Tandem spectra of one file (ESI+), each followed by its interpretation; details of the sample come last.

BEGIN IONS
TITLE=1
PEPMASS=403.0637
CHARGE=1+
227.016 999 C7H8NaO7+
177.055 107 C10H9O3+
199.036 106 C10H8NaO3+
145.029 90 C9H5O2+
185.081 54 C9H13O4+
121.026 49 C5H6NaO2+
164.162 46
240.047 45
120.866 44
81.915 43
END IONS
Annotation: C17H16NaO10+; most likely C17H16O10 as [M+Na]+. No structure assigned. Observed at 113 s.

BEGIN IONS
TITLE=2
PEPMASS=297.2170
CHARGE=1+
195.149 999 C11H19N2O+
279.207 418 C16H27N2O2+ (loss of H2O)
232.928 124
178.123 81 C11H16NO+
297.216 63 C16H29N2O3+ (precursor)
END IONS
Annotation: C16H29N2O3+; most likely C16H28N2O3 as [M+H]+. No structure assigned. Observed at 230 s.

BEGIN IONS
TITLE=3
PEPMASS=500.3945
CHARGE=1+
223.097 999 C12H15O4+
241.107 948 C12H17O5+
195.102 176 C11H15O3+
177.091 156 C11H13O2+
137.060 133 C8H9O2+
205.086 81 C12H13O3+
131.086 67 C10H11+
167.107 48 C10H15O2+
149.096 46 C10H13O+
END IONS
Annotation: Level 4: C28H54NO6+. Observed at 350 s.

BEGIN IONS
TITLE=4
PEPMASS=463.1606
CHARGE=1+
161.060 999 C10H9O2+
301.106 702 C17H17O5+
269.080 157 C16H13O4+
137.059 73 C8H9O2+
133.064 64 C9H9O+
END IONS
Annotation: Best ion formula, uncertain: C23H27O10+. Observed at 182 s.

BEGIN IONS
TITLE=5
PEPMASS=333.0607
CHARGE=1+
147.044 999 C9H7O2+
169.013 729 C7H5O5+
123.008 321
141.018 102 C6H5O4+
111.083 58
278.281 55
188.119 52
274.069 52
240.793 52
163.849 48
END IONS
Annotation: Best ion formula, uncertain: C16H13O8+. Observed at 98 s.

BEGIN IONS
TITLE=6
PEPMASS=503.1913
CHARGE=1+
163.075 999 C10H11O2+
137.060 561 C8H9O2+
131.049 419 C9H7O+
161.060 280 C10H9O2+
175.076 279 C11H11O2+
85.029 251 C4H5O2+
311.128 244 C19H19O4+
187.075 167 C12H11O2+
97.029 69 C5H5O2+
251.106 58 C17H15O2+
END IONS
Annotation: Ion formula C26H31O10+; adduct and structure open. Observed at 137 s.

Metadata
Sample origin: Zea mays
Instrument: Q-Exactive
Preparation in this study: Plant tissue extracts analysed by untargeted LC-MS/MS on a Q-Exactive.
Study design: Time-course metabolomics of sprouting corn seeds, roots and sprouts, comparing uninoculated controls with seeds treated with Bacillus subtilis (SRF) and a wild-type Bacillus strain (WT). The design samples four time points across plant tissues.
Time: time point T4
Material: root
Treatment: uninoculated control
Project: Corn Time Laps II
Accession: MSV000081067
